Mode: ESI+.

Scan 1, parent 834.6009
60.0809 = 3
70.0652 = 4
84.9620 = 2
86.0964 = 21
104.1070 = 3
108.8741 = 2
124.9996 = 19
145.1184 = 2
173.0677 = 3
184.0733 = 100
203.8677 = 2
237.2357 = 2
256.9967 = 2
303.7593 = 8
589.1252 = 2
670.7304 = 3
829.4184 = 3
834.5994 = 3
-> phosphatidylcholine; PC 40:6; C48H84NO8P; [M+H]+. Retention time: 7.4 min. CE 40.
Fragment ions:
m/z 70.0652 C4H8N+
m/z 86.0964 C5H12N+
m/z 834.5994 C48H85NO8P+ (precursor)

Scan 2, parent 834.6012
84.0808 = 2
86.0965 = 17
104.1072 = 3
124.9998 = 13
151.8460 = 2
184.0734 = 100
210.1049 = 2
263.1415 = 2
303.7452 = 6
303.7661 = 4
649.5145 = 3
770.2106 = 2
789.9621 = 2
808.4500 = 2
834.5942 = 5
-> Level 3: PC 40:6 | C48H84NO8P | [M+H]+. Only the total of carbons and double bonds is known. Retention time: 7.9 min. CE 40.
Fragment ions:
m/z 86.0965 C5H12N+
m/z 834.5942 C48H85NO8P+ (precursor)

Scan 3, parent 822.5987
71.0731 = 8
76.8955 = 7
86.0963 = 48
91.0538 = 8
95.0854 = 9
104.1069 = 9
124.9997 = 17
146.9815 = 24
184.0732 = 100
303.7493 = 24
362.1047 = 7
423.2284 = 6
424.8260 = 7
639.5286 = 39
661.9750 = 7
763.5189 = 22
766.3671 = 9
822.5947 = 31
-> Composition C45H86NNaO8P+; not identified further. Class: Glycerophospholipids. Another ion of the same compound would help confirm this. Retention time: 9.2 min. CE 40.
Fragment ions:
m/z 86.0963 C5H12N+
m/z 91.0538 C7H7+
m/z 95.0854 C7H11+
m/z 104.1069 C5H14NO+
m/z 146.9815 C2H5NaO4P+
m/z 822.5947 C45H86NNaO8P+ (precursor)

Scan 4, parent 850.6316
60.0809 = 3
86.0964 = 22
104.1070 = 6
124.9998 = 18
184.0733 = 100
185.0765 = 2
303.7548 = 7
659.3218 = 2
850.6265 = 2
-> Composition C49H89NO8P+; not identified further. Class: Glycerophospholipids. Retention time: 9.2 min. CE 40.
Fragment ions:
m/z 86.0964 C5H12N+
m/z 104.1070 C5H14NO+
m/z 850.6265 C49H89NO8P+ (precursor)

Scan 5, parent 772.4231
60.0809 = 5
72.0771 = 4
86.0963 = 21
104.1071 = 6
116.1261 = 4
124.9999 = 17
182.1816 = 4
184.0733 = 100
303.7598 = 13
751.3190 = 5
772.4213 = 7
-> Ion C36H63N5O11P+, likely [M]+ of C36H63N5O11P; structure open. Class: Glycerophospholipids. Retention time: 9.3 min. CE 40.
Candidates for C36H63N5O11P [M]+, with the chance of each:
CCCCCCCCCCCCCCCC(=O)OCC(COP(=O)(O)OCC[N+](C)(C)C)OC(=O)CCCCCNc1ccc([N+](=O)[O-])c2nonc12, p=0.43
other, p=0.57
Fragment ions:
m/z 60.0809 C3H10N+
m/z 86.0963 C5H12N+
m/z 104.1071 C5H14NO+
m/z 772.4213 C36H63N5O11P+ (precursor)

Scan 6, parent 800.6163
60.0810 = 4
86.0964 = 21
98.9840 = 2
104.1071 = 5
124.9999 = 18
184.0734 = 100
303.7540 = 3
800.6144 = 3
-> Composition C45H87NO8P+; not identified further. Class: Glycerophospholipids. Retention time: 9.4 min. CE 40.
Fragment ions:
m/z 60.0810 C3H10N+
m/z 86.0964 C5H12N+
m/z 104.1071 C5H14NO+
m/z 800.6144 C45H87NO8P+ (precursor)

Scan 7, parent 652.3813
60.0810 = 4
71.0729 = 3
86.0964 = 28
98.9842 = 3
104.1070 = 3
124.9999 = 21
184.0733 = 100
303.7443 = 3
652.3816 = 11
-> Best ion formula, uncertain: C31H59NO11P+. Retention time: 9.5 min. CE 40.
Fragment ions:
m/z 60.0810 C3H10N+
m/z 86.0964 C5H12N+
m/z 652.3816 C31H59NO11P+ (precursor)

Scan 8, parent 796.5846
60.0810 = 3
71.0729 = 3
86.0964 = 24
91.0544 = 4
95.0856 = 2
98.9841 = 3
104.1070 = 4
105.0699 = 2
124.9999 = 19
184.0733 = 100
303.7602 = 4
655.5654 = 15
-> Composition C45H83NO8P+; not identified further. Class: Glycerophospholipids. Retention time: 9.5 min. CE 40.
Fragment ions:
m/z 86.0964 C5H12N+
m/z 655.5654 C43H75O4+

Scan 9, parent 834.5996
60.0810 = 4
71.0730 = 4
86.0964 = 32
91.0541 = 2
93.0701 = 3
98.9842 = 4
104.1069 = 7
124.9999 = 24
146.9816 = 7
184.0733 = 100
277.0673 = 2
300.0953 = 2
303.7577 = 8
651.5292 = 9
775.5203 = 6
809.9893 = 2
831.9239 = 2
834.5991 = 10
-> Lipid PC 40:6 (C48H84NO8P, [M+H]+); chains and positions are not fixed. Retention time: 9.5 min. CE 40.
Fragment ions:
m/z 60.0810 C3H10N+
m/z 86.0964 C5H12N+
m/z 104.1069 C5H14NO+
m/z 834.5991 C48H85NO8P+ (precursor)

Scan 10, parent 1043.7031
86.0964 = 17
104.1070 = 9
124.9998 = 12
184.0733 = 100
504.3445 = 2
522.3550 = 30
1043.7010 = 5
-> Composition C52H105N2O14P2+; not identified further. Class: Glycerophospholipids. Retention time: 9.5 min. CE 40.
Fragment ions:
m/z 86.0964 C5H12N+
m/z 104.1070 C5H14NO+
m/z 1043.7010 C52H105N2O14P2+ (precursor)

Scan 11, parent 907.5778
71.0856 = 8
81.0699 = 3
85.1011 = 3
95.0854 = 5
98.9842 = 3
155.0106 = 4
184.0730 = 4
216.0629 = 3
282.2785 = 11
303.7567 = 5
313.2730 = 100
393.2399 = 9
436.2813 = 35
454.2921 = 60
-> Composition C42H89N2O14P2+; not identified further. Retention time: 9.5 min. CE 40.
Fragment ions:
m/z 71.0856 C5H11+
m/z 95.0854 C7H11+
m/z 282.2785 C18H36NO+
m/z 313.2730 C19H37O3+
m/z 436.2813 C21H43NO6P+
m/z 454.2921 C21H45NO7P+

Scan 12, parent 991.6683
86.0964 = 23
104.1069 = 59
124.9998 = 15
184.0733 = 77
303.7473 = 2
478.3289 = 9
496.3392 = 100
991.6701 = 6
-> Composition C48H101N2O14P2+; not identified further. Class: Glycerophospholipids. Retention time: 9.6 min. CE 40.
Fragment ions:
m/z 86.0964 C5H12N+
m/z 104.1069 C5H14NO+
m/z 496.3392 C24H51NO7P+
m/z 991.6701 C48H101N2O14P2+ (precursor)

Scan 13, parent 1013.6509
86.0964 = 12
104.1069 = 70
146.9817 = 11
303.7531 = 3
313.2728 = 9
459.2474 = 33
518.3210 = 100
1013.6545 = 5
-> Composition C48H100N2NaO14P2+; not identified further. Class: Glycerophospholipids. Retention time: 9.6 min. CE 40.
Fragment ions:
m/z 86.0964 C5H12N+
m/z 104.1069 C5H14NO+
m/z 146.9817 C2H5NaO4P+
m/z 518.3210 C24H50NNaO7P+
m/z 1013.6545 C48H100N2NaO14P2+ (precursor)

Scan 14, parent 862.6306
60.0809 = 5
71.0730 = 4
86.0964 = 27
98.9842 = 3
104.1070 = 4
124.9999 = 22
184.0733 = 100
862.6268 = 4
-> phosphatidylcholine; PC 42:6; C50H88NO8P; [M+H]+. Retention time: 9.7 min. CE 40.
Fragment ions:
m/z 60.0809 C3H10N+
m/z 86.0964 C5H12N+
m/z 862.6268 C50H89NO8P+ (precursor)

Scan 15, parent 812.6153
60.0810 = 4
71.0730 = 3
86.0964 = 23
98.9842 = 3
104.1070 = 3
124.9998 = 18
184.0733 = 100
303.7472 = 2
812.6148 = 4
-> phosphatidylcholine; PC 38:3; C46H86NO8P; [M+H]+. Retention time: 9.8 min. CE 40.
Fragment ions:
m/z 60.0810 C3H10N+
m/z 86.0964 C5H12N+
m/z 812.6148 C46H87NO8P+ (precursor)

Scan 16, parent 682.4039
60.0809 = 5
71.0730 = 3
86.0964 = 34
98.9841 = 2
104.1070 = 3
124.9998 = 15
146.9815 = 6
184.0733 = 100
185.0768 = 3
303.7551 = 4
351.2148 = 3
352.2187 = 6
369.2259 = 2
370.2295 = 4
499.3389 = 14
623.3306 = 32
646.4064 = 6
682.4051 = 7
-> Composition C34H62NNaO9P+; not identified further. Retention time: 9.8 min. CE 40.
Fragment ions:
m/z 60.0809 C3H10N+
m/z 86.0964 C5H12N+
m/z 146.9815 C2H5NaO4P+
m/z 623.3306 C31H53NaO9P+
m/z 682.4051 C34H62NNaO9P+ (precursor)

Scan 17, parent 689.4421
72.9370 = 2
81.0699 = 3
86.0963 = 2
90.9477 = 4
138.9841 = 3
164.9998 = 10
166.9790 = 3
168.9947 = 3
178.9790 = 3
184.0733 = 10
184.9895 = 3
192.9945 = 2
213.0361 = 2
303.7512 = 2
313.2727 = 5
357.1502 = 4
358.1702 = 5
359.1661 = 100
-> No annotation. Retention time: 9.8 min. CE 40.

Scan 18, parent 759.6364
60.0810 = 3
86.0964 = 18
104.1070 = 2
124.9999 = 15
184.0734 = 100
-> Fragments are those of a sphingomyelin. Mass fits SM 38:1;O2, C43H87N2O6P, as [M+H]+. Sum composition; the individual chains are not resolved. Retention time: 9.8 min. CE 40.
Fragment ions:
m/z 86.0964 C5H12N+

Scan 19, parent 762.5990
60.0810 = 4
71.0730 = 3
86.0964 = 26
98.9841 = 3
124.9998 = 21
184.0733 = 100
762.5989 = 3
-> phosphatidylcholine; PC 34:0; C42H84NO8P; [M+H]+. Sum composition; the individual chains are not resolved. Retention time: 9.8 min. CE 40.
Fragment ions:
m/z 86.0964 C5H12N+
m/z 762.5989 C42H85NO8P+ (precursor)

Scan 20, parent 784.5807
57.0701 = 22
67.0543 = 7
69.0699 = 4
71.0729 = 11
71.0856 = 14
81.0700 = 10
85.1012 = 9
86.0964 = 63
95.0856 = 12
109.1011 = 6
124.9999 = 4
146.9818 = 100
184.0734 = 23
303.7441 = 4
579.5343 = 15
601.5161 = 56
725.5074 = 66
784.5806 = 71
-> [M+Na]+ of C42H84NO8P. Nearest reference: PC 34:0; the fit is partial. Belongs to phosphatidylcholine. Retention time: 9.8 min. CE 40.
Fragment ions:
m/z 81.0700 C6H9+
m/z 86.0964 C5H12N+
m/z 95.0856 C7H11+
m/z 146.9818 C2H5NaO4P+
m/z 725.5074 C39H75NaO8P+
m/z 784.5806 C42H84NNaO8P+ (precursor)

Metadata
Source: Homo sapiens
MS platform: Thermo Q Exactive HF-X Orbitrap
Run details: method: reversed phase C18, positive mode; material: monocytes (cultured cells); treatment: beta-glucan; chromatography: Reversed phase; ACQUITY UPLC BEH C18 (100 x 2.1mm,1.7um); sample source: Cultured cells
Title: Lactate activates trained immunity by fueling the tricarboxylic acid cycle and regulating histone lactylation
